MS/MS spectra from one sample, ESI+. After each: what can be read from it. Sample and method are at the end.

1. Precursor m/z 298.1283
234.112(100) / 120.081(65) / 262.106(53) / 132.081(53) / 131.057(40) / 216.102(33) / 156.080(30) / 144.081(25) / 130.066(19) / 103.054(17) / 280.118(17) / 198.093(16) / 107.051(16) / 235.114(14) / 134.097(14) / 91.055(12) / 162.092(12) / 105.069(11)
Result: Likely formula C14H19NO6 ([M+H]+, ion C14H20NO6+). Class: Carboxylic acids and derivatives. (p = 0.99). Retention time: 35 s.
Possible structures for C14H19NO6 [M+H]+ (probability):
  O=C(O)C(Cc1ccccc1)NCC1(O)OCC(O)C1O, p=28%
  O=CC(NC(Cc1ccccc1)C(=O)O)C(O)C(O)CO (in silico), p=5%
  O=C(O)C(Cc1ccccc1)N=CC(O)C(O)C(O)CO (in silico), p=3%
  not listed, p=64%

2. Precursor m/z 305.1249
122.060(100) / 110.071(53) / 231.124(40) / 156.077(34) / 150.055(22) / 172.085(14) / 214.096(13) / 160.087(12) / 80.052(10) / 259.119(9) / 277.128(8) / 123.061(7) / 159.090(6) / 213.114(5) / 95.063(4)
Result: Likely formula C14H16N4O4 ([M+H]+, ion C14H17N4O4+). Class: Carboxylic acids and derivatives. (p = 0.83). Retention time: 42 s.
Possible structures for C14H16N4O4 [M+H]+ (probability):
  O=Cc1cccn1CCC(=O)NC(Cc1cnc[nH]1)C(=O)O (in silico), p=14%
  CC(=O)c1cccn1CC(=O)NC(Cc1cnc[nH]1)C(=O)O (in silico), p=3%
  not listed, p=83%

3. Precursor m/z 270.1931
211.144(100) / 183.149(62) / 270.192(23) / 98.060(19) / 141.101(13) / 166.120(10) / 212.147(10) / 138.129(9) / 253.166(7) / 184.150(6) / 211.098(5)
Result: Likely formula C12H23N5O2 ([M+H]+, ion C12H24N5O2+). Class: Carboxylic acids and derivatives. (p = 0.96). Retention time: 49 s.
Possible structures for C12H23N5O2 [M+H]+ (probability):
  cyclo(L-Leu-Arg), CC(C)CC1NC(=O)C(CCCNC(=N)N)NC1=O, p=44%
  CCC(C)C1NC(=O)C(CCCNC(=N)N)NC1=O (in silico), p=7%
  not listed, p=49%

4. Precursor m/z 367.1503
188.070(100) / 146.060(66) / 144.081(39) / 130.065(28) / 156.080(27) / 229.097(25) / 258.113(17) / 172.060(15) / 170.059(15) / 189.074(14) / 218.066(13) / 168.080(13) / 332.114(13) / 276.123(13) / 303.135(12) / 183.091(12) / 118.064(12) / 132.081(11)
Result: [M+H]+ of C17H22N2O7. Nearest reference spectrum 1-beta-D-Glucopyranosyl-L-tryptophan, NC(Cc1cn(C2OC(CO)C(O)C(O)C2O)c2ccccc12)C(=O)O; the fit is partial, so an isomer is as likely. (Nucleoside and nucleotide analogues). Retention time: 52 s.

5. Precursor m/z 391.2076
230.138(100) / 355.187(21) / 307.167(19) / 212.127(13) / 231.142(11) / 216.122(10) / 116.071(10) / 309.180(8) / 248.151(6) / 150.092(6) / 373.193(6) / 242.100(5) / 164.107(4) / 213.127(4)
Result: Likely formula C17H30N2O8 ([M+H]+, ion C17H31N2O8+). Class: Carboxylic acids and derivatives. (p = 0.93). Retention time: 63 s.
Possible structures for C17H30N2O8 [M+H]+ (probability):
  CC(C)CC(NCC(=O)C(O)C(O)C(O)CO)C(=O)N1CCCC1C(=O)O (in silico), p=17%
  CCC(C)C(NCC(=O)C(O)C(O)C(O)CO)C(=O)N1CCCC1C(=O)O (in silico), p=3%
  not listed, p=80%

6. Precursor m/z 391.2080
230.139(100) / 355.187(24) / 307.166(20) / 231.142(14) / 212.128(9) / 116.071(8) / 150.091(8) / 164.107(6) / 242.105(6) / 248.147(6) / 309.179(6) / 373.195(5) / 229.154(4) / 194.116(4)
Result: Likely formula C17H30N2O8 ([M+H]+, ion C17H31N2O8+). Class: Carboxylic acids and derivatives. (p = 0.94). Retention time: 92 s.
Possible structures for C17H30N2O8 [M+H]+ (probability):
  CC(C)CC(NCC(=O)C(O)C(O)C(O)CO)C(=O)N1CCCC1C(=O)O (in silico), p=17%
  CCC(C)C(NCC(=O)C(O)C(O)C(O)CO)C(=O)N1CCCC1C(=O)O (in silico), p=3%
  not listed, p=80%

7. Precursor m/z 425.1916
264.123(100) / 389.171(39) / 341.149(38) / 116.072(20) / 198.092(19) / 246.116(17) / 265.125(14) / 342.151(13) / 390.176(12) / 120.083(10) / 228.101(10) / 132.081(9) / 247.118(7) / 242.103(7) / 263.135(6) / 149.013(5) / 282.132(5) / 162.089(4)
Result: Likely formula C20H28N2O8 ([M+H]+, ion C20H29N2O8+). Class: Carboxylic acids and derivatives. (p = 0.99). Retention time: 187 s.
Possible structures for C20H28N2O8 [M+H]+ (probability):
  O=C(CNC(Cc1ccccc1)C(=O)N1CCCC1C(=O)O)C(O)C(O)C(O)CO (in silico), p=19%
  O=C(O)C1CCCN1C(=O)C(Cc1ccccc1)NCC1(O)OC(CO)C(O)C1O (in silico), p=4%
  not listed, p=77%

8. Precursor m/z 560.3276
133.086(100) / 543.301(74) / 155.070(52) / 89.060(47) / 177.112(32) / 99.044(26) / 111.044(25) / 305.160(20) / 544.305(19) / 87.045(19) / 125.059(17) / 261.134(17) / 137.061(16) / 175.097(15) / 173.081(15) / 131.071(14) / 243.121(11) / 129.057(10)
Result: Likely formula C24H46O13 ([M+NH4]+, ion C24H50NO13+). (p = 0.97). Retention time: 220 s.

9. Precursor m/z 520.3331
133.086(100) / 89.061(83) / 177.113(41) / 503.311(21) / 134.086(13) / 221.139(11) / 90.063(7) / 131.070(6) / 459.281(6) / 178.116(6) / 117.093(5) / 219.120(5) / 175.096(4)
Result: [M+NH4]+ of undecaethylene glycol (C22H46O12); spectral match. OCCOCCOCCOCCOCCOCCOCCOCCOCCOCCOCCO. Retention time: 224 s.

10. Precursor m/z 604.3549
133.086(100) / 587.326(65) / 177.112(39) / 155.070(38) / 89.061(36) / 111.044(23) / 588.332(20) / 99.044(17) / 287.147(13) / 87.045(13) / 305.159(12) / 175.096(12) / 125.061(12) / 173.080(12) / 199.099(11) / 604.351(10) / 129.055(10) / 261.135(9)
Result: Likely formula C26H50O14 ([M+NH4]+, ion C26H54NO14+). (p = 0.96). Retention time: 227 s.

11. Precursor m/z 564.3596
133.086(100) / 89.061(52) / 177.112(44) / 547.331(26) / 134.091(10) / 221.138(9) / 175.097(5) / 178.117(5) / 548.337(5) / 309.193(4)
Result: C24H50O13, seen as [M+NH4]+. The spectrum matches dodecaethylene glycol, OCCOCCOCCOCCOCCOCCOCCOCCOCCOCCOCCOCCO (MSI level 2). Retention time: 228 s.

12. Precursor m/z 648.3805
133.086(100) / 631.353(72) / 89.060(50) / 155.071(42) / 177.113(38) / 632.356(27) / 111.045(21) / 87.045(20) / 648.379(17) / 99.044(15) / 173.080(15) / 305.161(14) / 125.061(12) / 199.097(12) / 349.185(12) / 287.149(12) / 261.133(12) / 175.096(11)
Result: Likely formula C28H54O15 ([M+NH4]+, ion C28H58NO15+). (p = 0.94). Retention time: 232 s.
Possible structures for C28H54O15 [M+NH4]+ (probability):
  OCCOCCOCCOCCOCCOCCOC1COC2C(OCCOCCOCCOCCOCCO)COC12 (in silico), p=8%
  O=C(O)CCCCC(=O)OCCOCCOCCOCCOCCOCCOCCOCCOCCOCCOCCO, p=5%
  not listed, p=87%

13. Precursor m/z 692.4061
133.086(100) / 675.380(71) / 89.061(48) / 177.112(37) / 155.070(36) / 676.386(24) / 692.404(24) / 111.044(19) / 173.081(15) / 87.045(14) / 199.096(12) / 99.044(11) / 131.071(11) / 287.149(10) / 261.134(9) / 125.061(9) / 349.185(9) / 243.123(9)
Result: Likely formula C30H58O16 ([M+NH4]+, ion C30H62NO16+). (p = 0.92). Retention time: 237 s.
Possible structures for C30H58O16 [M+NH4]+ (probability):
  OCCOCCOCCOCCOCCOCCOC1COC2C(OCCOCCOCCOCCOCCOCCO)COC12 (in silico), p=8%
  O=C(O)CCCCC(=O)OCCOCCOCCOCCOCCOCCOCCOCCOCCOCCOCCOCCO, p=4%
  O=C(CCCCC(=O)OCCOCCOCCOCCOCCOCCO)OCCOCCOCCOCCOCCOCCO (in silico), p=3%
  not listed, p=85%

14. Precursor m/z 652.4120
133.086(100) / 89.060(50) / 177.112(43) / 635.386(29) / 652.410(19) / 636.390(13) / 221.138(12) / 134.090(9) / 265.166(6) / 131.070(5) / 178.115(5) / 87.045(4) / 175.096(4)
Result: C28H58O15, [M+NH4]+: HO-PEG14-OH or an isomer (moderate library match). OCCOCCOCCOCCOCCOCCOCCOCCOCCOCCOCCOCCOCCOCCO. Retention time: 238 s.

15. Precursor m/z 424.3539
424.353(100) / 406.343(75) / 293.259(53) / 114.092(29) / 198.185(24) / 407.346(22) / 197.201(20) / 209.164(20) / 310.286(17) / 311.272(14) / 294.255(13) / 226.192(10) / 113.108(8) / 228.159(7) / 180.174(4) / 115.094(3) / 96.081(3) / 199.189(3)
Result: Composition C24H46N3O3+; not identified further. (p = 1.00). Retention time: 314 s.

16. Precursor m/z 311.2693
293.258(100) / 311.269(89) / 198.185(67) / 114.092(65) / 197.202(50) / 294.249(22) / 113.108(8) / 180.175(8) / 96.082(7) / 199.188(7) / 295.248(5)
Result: Composition C18H35N2O2+; not identified further. (p = 0.97). Retention time: 317 s.

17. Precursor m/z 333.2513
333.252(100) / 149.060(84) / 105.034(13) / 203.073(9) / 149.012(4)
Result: Composition C18H34N2NaO2+; not identified further. Another ion of the same compound would help confirm this. (p = 0.95). Retention time: 319 s.

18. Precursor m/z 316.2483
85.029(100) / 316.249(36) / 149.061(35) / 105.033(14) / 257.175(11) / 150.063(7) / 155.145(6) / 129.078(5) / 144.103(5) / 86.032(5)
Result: [M+H]+ of CAR 10:0, C17H33NO4 (rule-based lipid annotation). Retention time: 327 s.

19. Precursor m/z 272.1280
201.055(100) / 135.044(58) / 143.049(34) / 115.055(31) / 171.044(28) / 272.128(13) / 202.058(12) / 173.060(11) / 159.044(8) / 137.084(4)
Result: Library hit: Piperyline; C16H17NO3; [M+H]+; c12cc(C=CC=CC(=O)N3CCCC3)ccc1OCO2. Class: Benzodioxoles. Retention time: 335 s.

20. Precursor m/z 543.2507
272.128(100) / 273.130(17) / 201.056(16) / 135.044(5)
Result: Composition C32H35N2O6+; not identified further. (p = 1.00). Retention time: 336 s.

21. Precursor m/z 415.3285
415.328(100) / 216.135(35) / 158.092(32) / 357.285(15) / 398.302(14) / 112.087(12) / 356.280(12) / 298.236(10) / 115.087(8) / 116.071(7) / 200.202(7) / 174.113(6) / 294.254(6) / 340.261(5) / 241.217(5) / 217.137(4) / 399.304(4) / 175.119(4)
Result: Likely formula C21H42N4O4 ([M+H]+, ion C21H43N4O4+). Class: Carboxylic acids and derivatives. (p = 0.97). Retention time: 350 s.

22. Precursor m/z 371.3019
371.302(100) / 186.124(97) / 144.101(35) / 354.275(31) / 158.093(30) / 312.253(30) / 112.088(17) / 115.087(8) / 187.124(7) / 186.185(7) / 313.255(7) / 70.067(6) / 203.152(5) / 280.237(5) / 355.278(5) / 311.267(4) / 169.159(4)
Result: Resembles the [M+H]+ spectrum of Arg-C11:0 (CCCCCCCCCCC(=O)NC(CCCN=C(N)N)C(=O)O, m/z 343.2704); the precursor differs by +C2H4. So [M+H]+ of C19H38N4O3. Suggests C2H4 more (chain two carbons longer, or two methyls). The formula is firmer than the structure. Retention time: 351 s.

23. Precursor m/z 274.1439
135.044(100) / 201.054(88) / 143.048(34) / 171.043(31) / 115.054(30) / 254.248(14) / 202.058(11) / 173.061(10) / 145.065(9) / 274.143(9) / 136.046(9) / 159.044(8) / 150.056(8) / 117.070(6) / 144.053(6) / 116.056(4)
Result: [M+H]+ of Piperlonguminine (C16H19NO3); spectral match. CC(C)CNC(=O)C=CC=Cc1ccc2c(c1)OCO2. Retention time: 353 s.

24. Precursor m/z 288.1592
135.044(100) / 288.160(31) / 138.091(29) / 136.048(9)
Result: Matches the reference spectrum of Piperanine. Formula C17H21NO3, ion [M+H]+, structure O=C(C=CCCc1ccc2c(c1)OCO2)N1CCCCC1. Class: Organoheterocyclic compounds / Benzodioxoles. Retention time: 358 s.

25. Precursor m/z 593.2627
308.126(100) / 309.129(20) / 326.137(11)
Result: Composition C34H38N2NaO6+; not identified further. (p = 0.96). Retention time: 361 s.

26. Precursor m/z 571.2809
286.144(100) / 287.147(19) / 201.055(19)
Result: Composition C34H39N2O6+; not identified further. Class: Benzodioxoles. (p = 1.00). Retention time: 362 s.

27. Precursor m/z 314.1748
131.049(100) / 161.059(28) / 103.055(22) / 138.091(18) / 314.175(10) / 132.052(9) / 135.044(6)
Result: Composition C19H24NO3+; not identified further. Class: Benzodioxoles. (p = 1.00). Retention time: 390 s.

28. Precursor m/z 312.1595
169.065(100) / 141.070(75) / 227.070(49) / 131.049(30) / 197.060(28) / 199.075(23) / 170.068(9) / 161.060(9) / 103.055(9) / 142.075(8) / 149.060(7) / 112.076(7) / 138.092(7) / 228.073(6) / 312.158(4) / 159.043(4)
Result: Composition C19H22NO3+; not identified further. Class: Benzodioxoles. (p = 1.00). Retention time: 392 s.

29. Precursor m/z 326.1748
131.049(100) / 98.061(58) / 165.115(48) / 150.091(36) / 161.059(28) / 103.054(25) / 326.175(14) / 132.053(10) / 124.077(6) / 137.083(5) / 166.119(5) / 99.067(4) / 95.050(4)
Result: Composition C20H24NO3+; not identified further. Class: Benzodioxoles. (p = 1.00). Retention time: 398 s.

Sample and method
Source given for the study: food metagenome
Instrument: maXis
Run details: method: C18 RP-UHPLC, positive mode, Bruker maXis Impact; material: roast beef; food type: Beef_sliced_prepackaged_or_deli_luncheon_meat; setting: food; extract: ethanol
Project: GFOP - Food subset - Ion Identity Networking
Tags: GFOP, Food, FoodOmics, untargeted metabolomics
Repository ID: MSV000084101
